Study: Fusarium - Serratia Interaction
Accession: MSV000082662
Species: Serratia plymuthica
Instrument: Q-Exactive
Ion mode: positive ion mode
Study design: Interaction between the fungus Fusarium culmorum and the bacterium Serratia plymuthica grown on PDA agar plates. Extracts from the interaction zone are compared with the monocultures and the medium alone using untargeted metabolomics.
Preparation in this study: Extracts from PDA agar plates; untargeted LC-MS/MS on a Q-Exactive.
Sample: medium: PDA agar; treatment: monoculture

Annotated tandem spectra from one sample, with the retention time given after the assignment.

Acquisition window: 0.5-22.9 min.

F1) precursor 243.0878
172.087	155 (C10H10N3+ (C2HNO2 lost))
174.103	12
198.066	18 (C11H8N3O+ (CH3NO lost))
200.082	29 (C11H10N3O+ (HNCO lost))
216.077	132 (C11H10N3O2+ (HCN lost))
218.093	13
243.088	1000 (C12H11N4O2+ precursor)
Result: C12H10N4O2, seen as [M+H]+; assigned to lumichrome, Cc1cc2nc3[nH]c(=O)[nH]c(=O)c3nc2cc1C. Class: Pteridines and derivatives. Confidence 0.95. RT = 8.1 min.
Possible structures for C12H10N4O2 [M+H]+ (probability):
- 0.95 lumichrome, Cc1cc2nc3[nH]c(=O)[nH]c(=O)c3nc2cc1C
- 0.05 none of these

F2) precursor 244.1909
81.070	75 (C6H9+)
83.086	67 (C6H11+)
93.070	32
95.086	52 (C7H11+)
97.065	25
97.101	42 (C7H13+)
107.086	62 (C8H11+)
109.101	23
111.081	23
121.101	58 (C9H13+)
130.065	28
135.117	21
163.148	152 (C12H19+ (CH7NO3 lost))
173.133	40 (C13H17+ (H9NO3 lost))
180.175	288 (C12H22N+ (CH2O2 + H2O lost))
181.159	63 (C12H21O+ (CH5NO2 lost))
198.185	49 (C12H24NO+ (CH2O2 lost))
208.170	70 (C13H22NO+ (2 H2O lost))
226.180	1000 (C13H24NO2+ (H2O lost))
Result: Likely formula C13H25NO3 ([M+H]+, ion C13H26NO3+). Class: Fatty Acyls. Confidence 0.99. RT = 11.5 min.
Possible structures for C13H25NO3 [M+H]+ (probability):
- 0.21 13-amino-13-oxotridecanoic acid, NC(=O)CCCCCCCCCCCC(=O)O (in silico)
- 0.79 none of these

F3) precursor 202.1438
86.097	1000 (C5H12N+)
132.102	364 (C6H14NO2+ (C4H6O lost))
156.138	114 (C9H18NO+ (CH2O2 lost))
Result: Likely formula C10H19NO3 ([M+H]+, ion C10H20NO3+). Class: Carboxylic acids and derivatives. Confidence 1.00. RT = 8.0 min

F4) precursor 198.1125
86.097	199 (C5H12N+)
91.054	1000 (C7H7+)
114.055	23
124.076	32
126.956	24
130.050	40 (C5H8NO3+ (C5H8 lost))
138.091	39
142.050	530 (C6H8NO3+ (C4H8 lost))
152.107	74 (C9H14NO+ (CH2O2 lost))
156.066	101 (C7H10NO3+ (C3H6 lost))
170.118	67 (C9H16NO2+ (CO lost))
181.101	83
198.112	297 (C10H16NO3+ precursor)
Result: The ion is C10H16NO3+. Confidence 0.94. RT = 7.6 min

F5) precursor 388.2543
86.097	101
87.044	30
89.060	1000 (C4H9O2+ (piece *CCOCCO))
133.086	649 (C6H13O3+ (piece *CCOCCOCCO))
177.112	199 (C8H17O4+ (piece *CCOCCOCCOCCO))
199.181	21
211.145	51
283.174	29
371.228	350 (C16H35O9+ (NH3 lost))
Result: C16H34O9, seen as [M+NH4]+; assigned to Octaethylene glycol, OCCOCCOCCOCCOCCOCCOCCOCCO. Class: Organooxygen compounds. Confidence 0.90. RT = 6.1 min.
Possible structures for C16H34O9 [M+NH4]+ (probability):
- 0.90 Octaethylene glycol, OCCOCCOCCOCCOCCOCCOCCOCCO
- 0.10 none of these

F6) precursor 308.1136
79.054	26 (C6H7+)
86.889	20
103.054	331 (C8H7+)
107.049	138 (C7H7O+)
120.081	33 (C8H10N+)
127.974	21
131.049	301 (C9H7O+)
146.097	37 (C10H12N+)
149.059	41 (C9H9O2+)
160.060	122 (C6H10NO4+)
160.074	26
184.075	20 (C12H10NO+)
230.082	82 (C13H12NO3+ (C2H6O3 lost))
234.115	19
236.090	42
262.108	43 (C14H16NO4+ (CH2O2 lost))
290.102	23 (C15H16NO5+ (H2O lost))
308.113	1000 (C15H18NO6+ precursor)
Result: The ion is C15H18NO6+. Class: Carboxylic acids and derivatives. Confidence 0.94. RT = 8.6 min

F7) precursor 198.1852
79.032	42
81.070	67 (C6H9+)
83.086	204 (C6H11+)
91.054	1000 (C7H7+)
97.101	84 (C7H13+)
100.076	57 (C5H10NO+ (C7H14 lost))
104.046	42
107.086	94 (C8H11+ (C4H13NO lost))
109.101	45 (C8H13+ (C4H11NO lost))
114.091	52 (C6H12NO+ (C6H12 lost))
121.101	63 (C9H13+ (C3H11NO lost))
133.967	64
156.827	50
163.149	368 (C12H19+ (H2O + NH3 lost))
181.100	48
181.159	184 (C12H21O+ (NH3 lost))
198.185	449 (C12H24NO+ precursor)
Result: The ion is C12H24NO+. Confidence 0.99. RT = 11.4 min

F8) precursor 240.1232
112.039	631 (C5H6NO2+)
180.102	620 (C10H14NO2+ (C2H4O2 lost))
194.117	61 (C11H16NO2+ (CH2O2 lost))
208.097	1000 (C11H14NO3+ (CH4O lost))
222.112	47 (C12H16NO3+ (H2O lost))
240.123	414 (C12H18NO4+ precursor)
Result: Ion formula probably C12H18NO4+. Confidence 0.88. RT = 8.0 min

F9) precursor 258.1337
85.029	56 (C4H5O2+)
86.097	27 (C5H12N+)
96.081	150 (C6H10N+)
97.065	16 (C6H9O+)
99.044	9
112.039	23 (C5H6NO2+)
114.091	14 (C6H12NO+)
115.075	199 (C6H11O2+)
124.039	7
127.039	24 (C6H7O3+)
128.107	9
142.086	58 (C7H12NO2+)
144.066	27 (C6H10NO3+)
156.066	40 (C7H10NO3+)
170.045	251 (C7H8NO4+ (C5H12O lost))
180.102	53 (C10H14NO2+ (C2H6O3 lost))
184.134	16 (C10H18NO2+ (C2H2O3 lost))
198.112	29 (C10H16NO3+ (C2H4O2 lost))
212.128	57 (C11H18NO3+ (CH2O2 lost))
226.108	15 (C11H16NO4+ (CH4O lost))
230.139	18 (C11H20NO4+ (CO lost))
258.134	1000 (C12H20NO5+ precursor)
Result: The ion is C12H20NO5+. Confidence 0.99. RT = 8.2 min

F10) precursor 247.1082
130.065	306 (C9H8N+ indolylmethyl (quinolinium))
132.081	72 (C9H10N+ (piece *Cc1c[nH]c2ccccc12))
144.081	27 (C10H10N+)
146.060	199 (C9H8NO+)
159.092	891 (C10H11N2+ tryptophan immonium)
160.076	31 (C10H10NO+ (C3H5NO2 lost))
170.060	123 (C11H8NO+ (C2H7NO2 lost))
177.066	371
183.092	27 (C12H11N2+ (CH2O2 + H2O lost))
184.075	26 (C12H10NO+ (CH5NO2 lost))
187.087	149 (C11H11N2O+ (C2H4O2 lost))
188.071	1000 (C11H10NO2+ (piece *C(Cc1c[nH]c2ccccc12)C(=O)O))
201.102	736 (C12H13N2O+ (CH2O2 lost))
205.098	181 (C11H13N2O2+ (C2H2O lost))
229.098	75 (C13H13N2O2+ (H2O lost))
Result: Neutral formula C13H14N2O3 ([M+H]+); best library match N-Acetyltryptophan, SMILES C(C)(=O)NC(Cc1c[nH]c2ccccc12)C(=O)O. Belongs to Organic acids and derivatives > Carboxylic acids and derivatives. RT = 7.3 min

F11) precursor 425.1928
81.034	58 (C5H5O+)
84.081	160 (C5H10N+)
112.076	1000 (C6H10NO+)
178.086	21
183.150	24
196.097	52 (C10H14NO3+)
211.144	92 (C11H19N2O2+)
214.108	88 (C10H16NO4+)
232.119	73 (C10H18NO5+)
259.144	45 (C15H19N2O2+)
263.139	193 (C14H19N2O3+)
305.150	508 (C16H21N2O4+)
310.211	23
389.171	328 (C20H25N2O6+ (2 H2O lost))
425.196	48 (C20H29N2O8+ precursor)
Result: Likely formula C20H28N2O8 ([M+H]+, ion C20H29N2O8+). Class: Carboxylic acids and derivatives. Confidence 0.96. RT = 6.8 min

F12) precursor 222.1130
82.065	417 (C5H8N+)
94.065	152 (C6H8N+)
95.049	84 (C6H7O+)
110.060	512 (C6H8NO+)
113.060	158 (C6H9O2+)
119.049	77 (C8H7O+)
134.096	141 (C9H12N+ (C3H4O3 lost))
135.044	27
138.055	1000 (C7H8NO2+ (C5H8O lost))
139.963	26
148.112	425 (C10H14N+ (C2H2O3 lost))
162.091	129 (C10H12NO+ (C2H4O2 lost))
176.107	21
178.123	34
194.118	815 (C11H16NO2+ (CO lost))
222.113	266 (C12H16NO3+ precursor)
Result: Likely formula C12H15NO3 ([M+H]+, ion C12H16NO3+). Confidence 0.80. RT = 11.2 min.
Possible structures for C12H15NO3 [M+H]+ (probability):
- 0.24 CCC(C)C1C(=O)OCc2ccc(C=O)n21
- 0.03 Cc1ccc(C=O)n1C1C(=O)OC(C)C1C (in silico)
- 0.73 none of these

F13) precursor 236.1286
120.081	1000 (C8H10N+ phenylalanine immonium)
159.065	121
166.086	550 (C9H12NO2+ (piece *NC(Cc1ccccc1)C(=O)O))
190.123	35 (C12H16NO+ (CH2O2 lost))
Result: [M+H]+ of Phe-C4:0 (C13H17NO3); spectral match. CCCC(=O)NC(Cc1ccccc1)C(=O)O. RT = 8.9 min

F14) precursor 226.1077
84.960	644
91.054	27
102.970	86
112.039	812 (C5H6NO2+)
114.956	154
115.964	44
116.002	50
116.972	28
124.039	52 (C6H6NO2+)
132.967	27
134.013	34
138.055	40 (C7H8NO2+ (C4H8O2 lost))
143.997	467
161.970	207
162.008	926
166.086	979 (C9H12NO2+ (C2H4O2 lost))
180.018	131
180.102	971 (C10H14NO2+ (CH2O2 lost))
181.098	42
194.081	1000 (C10H12NO3+ (CH4O lost))
208.097	610 (C11H14NO3+ (H2O lost))
226.108	875 (C11H16NO4+ precursor)
Result: Likely formula C11H15NO4 ([M+H]+, ion C11H16NO4+). Confidence 0.92. RT = 6.7 min

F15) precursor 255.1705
97.065	114 (C6H9O+)
112.112	42 (C7H14N+)
130.123	1000 (C7H16NO+)
138.128	21
139.086	29
140.107	54 (C8H14NO+)
159.113	28
166.123	155 (C10H16NO+ (C3H7NO2 lost))
167.082	21
180.126	23
194.118	56 (C11H16NO2+ (C2H7NO lost))
209.165	97 (C12H21N2O+ (CH2O2 lost))
227.175	60 (C12H23N2O2+ (CO lost))
237.160	276 (C13H21N2O2+ (H2O lost))
255.170	771 (C13H23N2O3+ precursor)
Result: Likely formula C13H22N2O3 ([M+H]+, ion C13H23N2O3+). Class: Carboxylic acids and derivatives. Confidence 0.77. RT = 7.0 min

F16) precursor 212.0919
84.045	22
88.953	23
96.045	32
96.081	28
110.097	38
120.081	34
138.091	293 (C8H12NO+ (C2H2O3 lost))
148.076	228 (C9H10NO+ (CH2O2 + H2O lost))
149.060	33
166.086	1000 (C9H12NO2+ (CH2O2 lost))
184.097	295 (C9H14NO3+ (CO lost))
212.091	21 (C10H14NO4+ precursor)
Result: The ion is C10H14NO4+. Class: Carboxylic acids and derivatives. Confidence 1.00. RT = 7.2 min

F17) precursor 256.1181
111.044	112 (C6H7O2+)
119.049	93 (C8H7O+)
137.060	751 (C8H9O2+)
179.070	1000 (C10H11O3+ (C2H7NO2 lost))
197.081	200 (C10H13O4+ (C2H5NO lost))
198.112	24
204.932	20
211.097	60 (C11H15O4+ (CH3NO lost))
211.145	59
221.081	86 (C12H13O4+ (H2O + NH3 lost))
232.927	60
239.091	45 (C12H15O5+ (NH3 lost))
239.128	27
250.939	20
256.119	155 (C12H18NO5+ precursor)
Result: Ion formula probably C12H18NO5+. Confidence 0.69. RT = 8.6 min

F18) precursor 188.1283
104.071	72 (C4H10NO2+ (C5H8O lost))
118.086	1000 (C5H12NO2+ (C4H6O lost))
142.123	215 (C8H16NO+ (CH2O2 lost))
170.118	65 (C9H16NO2+ (H2O lost))
Result: Likely formula C9H17NO3 ([M+H]+, ion C9H18NO3+). Class: Carboxylic acids and derivatives. Confidence 0.99. RT = 6.5 min

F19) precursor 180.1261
120.081	51
135.068	1000 (C4H12N2OP+ (C2H7N lost))
153.079	437
180.126	259 (C6H19N3OP+ precursor)
Result: C6H18N3OP, seen as [M+H]+; assigned to Hexamethylphosphoramide, CN(C)P(=O)(N(C)C)N(C)C. Class: Organic phosphoric acids and derivatives. Confidence 0.94. RT = 6.3 min.
Possible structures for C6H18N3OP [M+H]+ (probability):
- 0.94 Hexamethylphosphoramide, CN(C)P(=O)(N(C)C)N(C)C
- 0.06 none of these

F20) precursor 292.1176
85.029	43 (C4H5O2+)
91.054	80 (C7H7+)
103.054	89 (C8H7+)
107.049	52 (C7H7O+)
120.081	59 (C8H10N+)
127.039	17 (C6H7O3+)
129.054	22 (C6H9O3+)
130.065	216 (C9H8N+)
131.049	97 (C9H7O+)
144.066	37 (C6H10NO3+)
149.060	19 (C9H9O2+)
158.060	17 (C10H8NO+)
158.097	47 (C11H12N+)
176.071	64 (C10H10NO2+)
184.076	23 (C12H10NO+)
186.091	167 (C12H12NO+)
214.086	276 (C13H12NO2+ (C2H6O3 lost))
232.098	75 (C13H14NO3+ (C2H4O2 lost))
246.113	49 (C14H16NO3+ (CH2O2 lost))
260.091	56 (C14H14NO4+ (CH4O lost))
274.106	37
292.118	1000 (C15H18NO5+ precursor)
Result: The ion is C15H18NO5+. Class: Carboxylic acids and derivatives. Confidence 1.00. RT = 8.0 min

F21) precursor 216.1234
84.081	24
101.047	83
102.055	22
114.055	92 (C5H8NO2+)
128.107	166 (C7H14NO+ (C3H4O3 lost))
152.107	30
170.118	1000 (C9H16NO2+ (CH2O2 lost))
174.112	86 (C8H16NO3+ (C2H2O lost))
216.123	452 (C10H18NO4+ precursor)
Result: Likely formula C10H17NO4 ([M+H]+, ion C10H18NO4+). Class: Carboxylic acids and derivatives. Confidence 0.97. RT = 7.7 min
